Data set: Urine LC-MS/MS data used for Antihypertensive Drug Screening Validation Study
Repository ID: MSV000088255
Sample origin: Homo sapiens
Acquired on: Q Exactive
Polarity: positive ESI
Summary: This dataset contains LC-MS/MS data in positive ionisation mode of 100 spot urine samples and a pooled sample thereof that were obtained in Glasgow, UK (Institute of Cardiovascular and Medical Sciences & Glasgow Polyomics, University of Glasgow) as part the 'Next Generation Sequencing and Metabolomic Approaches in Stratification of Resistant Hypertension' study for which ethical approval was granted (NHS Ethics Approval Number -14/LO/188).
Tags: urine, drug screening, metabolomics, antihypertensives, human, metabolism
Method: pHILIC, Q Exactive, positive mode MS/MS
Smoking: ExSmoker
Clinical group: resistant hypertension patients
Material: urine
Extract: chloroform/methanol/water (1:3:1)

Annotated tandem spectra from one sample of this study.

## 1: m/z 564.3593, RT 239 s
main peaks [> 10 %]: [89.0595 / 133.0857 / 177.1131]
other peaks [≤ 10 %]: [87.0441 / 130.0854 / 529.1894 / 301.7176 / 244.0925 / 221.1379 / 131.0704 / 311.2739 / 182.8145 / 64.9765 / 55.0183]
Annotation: C24H50O13, [M+NH4]+: dodecaethylene glycol or an isomer (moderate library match). OCCOCCOCCOCCOCCOCCOCCOCCOCCOCCOCCOCCO. (Organooxygen compounds)

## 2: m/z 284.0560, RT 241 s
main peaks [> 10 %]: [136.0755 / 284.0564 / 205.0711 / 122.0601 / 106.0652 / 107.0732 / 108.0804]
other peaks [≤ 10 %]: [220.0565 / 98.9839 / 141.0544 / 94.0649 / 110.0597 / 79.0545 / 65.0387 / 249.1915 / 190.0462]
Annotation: C10H12F3NO3S, [M+H]+: Cc1c(OCC(F)(F)F)ccnc1CS(=O)CO or an isomer (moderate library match).

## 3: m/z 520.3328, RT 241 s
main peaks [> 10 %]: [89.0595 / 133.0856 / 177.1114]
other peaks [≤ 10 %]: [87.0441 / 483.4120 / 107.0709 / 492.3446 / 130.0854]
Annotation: Main product ions: 177.1114 C8H17O4+, 133.0856 C6H13O3+, 89.0595 C4H9O2+, 87.0441 C4H7O2+. Level 2: undecaethylene glycol | C22H46O12 | [M+NH4]+ | C(CO)OCCOCCOCCOCCOCCOCCOCCOCCOCCOCCO. Belongs to Organooxygen compounds.

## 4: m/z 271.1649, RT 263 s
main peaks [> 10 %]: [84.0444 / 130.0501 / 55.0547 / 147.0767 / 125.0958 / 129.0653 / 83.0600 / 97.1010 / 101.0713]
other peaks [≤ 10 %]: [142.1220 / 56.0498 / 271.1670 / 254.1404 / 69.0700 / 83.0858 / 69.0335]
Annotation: FA 8:1 amide of glutamine, C13H22N2O4, [M+H]+ (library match). Compound class: N-acyl amide.

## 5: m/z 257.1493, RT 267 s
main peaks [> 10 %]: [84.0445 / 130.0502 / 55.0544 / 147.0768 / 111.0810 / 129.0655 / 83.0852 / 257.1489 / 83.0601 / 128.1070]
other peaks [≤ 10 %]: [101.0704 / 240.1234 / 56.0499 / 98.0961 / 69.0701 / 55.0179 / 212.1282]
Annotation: Level 2: C12H20N2O4 | [M+H]+ | C(CC)CC=CC(=O)NC(CCC(N)=O)C(=O)O

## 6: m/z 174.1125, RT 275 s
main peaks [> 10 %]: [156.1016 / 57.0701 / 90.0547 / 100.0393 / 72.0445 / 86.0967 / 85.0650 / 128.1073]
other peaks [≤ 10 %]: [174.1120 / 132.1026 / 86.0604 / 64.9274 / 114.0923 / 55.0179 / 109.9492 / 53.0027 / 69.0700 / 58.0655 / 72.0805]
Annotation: Fragments: 156.1016 C8H14NO2+, 57.0701 C4H9+. C8H15NO3, [M+H]+: C(CCC)C(=O)NCCC(=O)O or an isomer (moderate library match). The spectrum does not separate it from CCCCC(=O)NC(C)C(=O)O.

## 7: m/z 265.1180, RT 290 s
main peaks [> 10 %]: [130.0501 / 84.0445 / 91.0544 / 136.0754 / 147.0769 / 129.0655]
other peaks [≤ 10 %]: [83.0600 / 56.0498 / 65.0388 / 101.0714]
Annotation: Diagnostic: 91.0544 benzyl/tropylium. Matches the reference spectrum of Phenylacetylglutamine. Formula C13H16N2O4, ion [M+H]+, structure NC(=O)CCC(NC(=O)Cc1ccccc1)C(=O)O. Belongs to Organic acids and derivatives / Carboxylic acids and derivatives.

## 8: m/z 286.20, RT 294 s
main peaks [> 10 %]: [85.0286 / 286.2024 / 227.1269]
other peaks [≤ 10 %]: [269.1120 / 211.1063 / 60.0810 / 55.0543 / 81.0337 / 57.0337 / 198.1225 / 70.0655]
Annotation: Main product ions: 227.1269 C12H19O4+, 85.0286 C4H5O2+, 60.0810 C3H10N+, 55.0543 C4H7+. Fragments are those of a acylcarnitine. Mass fits CAR 8:1, C15H27NO4, as [M+H]+.

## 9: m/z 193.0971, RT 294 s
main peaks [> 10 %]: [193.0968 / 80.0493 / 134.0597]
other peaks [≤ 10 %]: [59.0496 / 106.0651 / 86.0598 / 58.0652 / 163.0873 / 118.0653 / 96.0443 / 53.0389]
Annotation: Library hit: 3-Hydroxycotinine; C10H12N2O2; [M+H]+; CN1C(=O)C(O)CC1c1cccnc1. A positional isomer or stereoisomer could give the same spectrum. (Pyridines and derivatives)

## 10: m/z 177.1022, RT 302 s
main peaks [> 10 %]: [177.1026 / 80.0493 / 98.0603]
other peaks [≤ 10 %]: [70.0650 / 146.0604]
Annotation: Neutral formula C10H12N2O ([M+H]+); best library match cotinine, SMILES CN1C(=O)CCC1c1cccnc1. Belongs to Organoheterocyclic compounds > Pyridines and derivatives.

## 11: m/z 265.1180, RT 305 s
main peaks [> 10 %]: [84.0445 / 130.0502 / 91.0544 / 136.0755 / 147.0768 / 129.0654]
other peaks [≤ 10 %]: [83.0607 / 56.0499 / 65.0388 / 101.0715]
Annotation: Diagnostic: 91.0544 benzyl/tropylium. C13H16N2O4, seen as [M+H]+. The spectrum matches Phenylacetylglutamine, NC(=O)CCC(NC(=O)Cc1ccccc1)C(=O)O (MSI level 2). Class: Organic acids and derivatives / Carboxylic acids and derivatives.

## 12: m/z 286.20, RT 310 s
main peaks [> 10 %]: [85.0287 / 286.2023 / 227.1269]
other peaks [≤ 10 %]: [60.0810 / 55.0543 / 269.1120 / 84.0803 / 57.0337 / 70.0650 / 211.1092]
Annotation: CAR 8:1, C15H27NO4, [M+H]+; acylcarnitine by its class-specific fragments. The chain is known only by its carbons and double bonds.

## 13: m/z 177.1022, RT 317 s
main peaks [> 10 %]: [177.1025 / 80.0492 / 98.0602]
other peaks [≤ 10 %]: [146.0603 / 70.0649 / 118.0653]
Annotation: [M+H]+, C10H12N2O, N1(C)C(=O)CCC1c1cccnc1, cotinine [level 2]. Compound class: Organoheterocyclic compounds / Pyridines and derivatives.

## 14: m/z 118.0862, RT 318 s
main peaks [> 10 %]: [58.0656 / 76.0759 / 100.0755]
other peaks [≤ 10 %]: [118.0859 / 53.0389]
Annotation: Not annotated.

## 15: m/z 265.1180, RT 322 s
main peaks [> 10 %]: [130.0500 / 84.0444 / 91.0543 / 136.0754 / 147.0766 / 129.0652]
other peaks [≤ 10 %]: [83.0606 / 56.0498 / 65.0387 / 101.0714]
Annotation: Level 2: Phenylacetylglutamine | C13H16N2O4 | [M+H]+ | NC(=O)CCC(NC(=O)Cc1ccccc1)C(=O)O. Belongs to Organic acids and derivatives > Carboxylic acids and derivatives.

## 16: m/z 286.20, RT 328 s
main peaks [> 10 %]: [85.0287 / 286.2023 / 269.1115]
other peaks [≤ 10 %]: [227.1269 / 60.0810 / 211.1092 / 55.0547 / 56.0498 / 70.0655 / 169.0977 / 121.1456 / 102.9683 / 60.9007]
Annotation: Fragment formulas: 227.1269 C12H19O4+, 85.0287 C4H5O2+. [M+H]+ of CAR 8:1, C15H27NO4 (rule-based lipid annotation).

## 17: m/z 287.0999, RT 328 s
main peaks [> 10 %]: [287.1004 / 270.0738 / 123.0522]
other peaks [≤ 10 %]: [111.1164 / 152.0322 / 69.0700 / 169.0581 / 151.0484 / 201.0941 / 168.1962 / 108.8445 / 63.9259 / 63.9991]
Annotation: C13H16N2O4, [M+Na]+: Phenylacetylglutamine or an isomer (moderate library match). NC(=O)CCC(NC(=O)Cc1ccccc1)C(=O)O. Compound class: Carboxylic acids and derivatives.

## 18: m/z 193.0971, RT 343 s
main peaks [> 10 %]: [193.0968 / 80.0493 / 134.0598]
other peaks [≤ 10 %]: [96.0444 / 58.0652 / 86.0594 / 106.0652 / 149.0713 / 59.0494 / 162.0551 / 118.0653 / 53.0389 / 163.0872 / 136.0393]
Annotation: [M+H]+, C10H12N2O2, CN1C(=O)C(O)CC1c1cccnc1, 3-Hydroxycotinine [level 2]. Compound class: Organoheterocyclic compounds / Pyridines and derivatives.

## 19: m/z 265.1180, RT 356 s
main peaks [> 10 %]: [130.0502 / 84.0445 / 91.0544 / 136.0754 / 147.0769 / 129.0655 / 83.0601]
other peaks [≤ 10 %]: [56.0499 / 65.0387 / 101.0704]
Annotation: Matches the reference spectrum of Phenylacetylglutamine. Formula C13H16N2O4, ion [M+H]+, structure NC(=O)CCC(NC(=O)Cc1ccccc1)C(=O)O. (Organic acids and derivatives / Carboxylic acids and derivatives)

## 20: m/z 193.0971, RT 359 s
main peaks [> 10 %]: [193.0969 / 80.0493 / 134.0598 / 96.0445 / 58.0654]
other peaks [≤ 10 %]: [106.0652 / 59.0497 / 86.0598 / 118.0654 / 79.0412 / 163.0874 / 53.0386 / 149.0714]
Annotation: Fragments: 134.0598 C8H8NO+, 80.0493 C5H6N+. [M+H]+, C10H12N2O2, c1cncc(C2CC(O)C(=O)N2C)c1, 3-Hydroxycotinine [level 2]. Belongs to Organoheterocyclic compounds / Pyridines and derivatives.
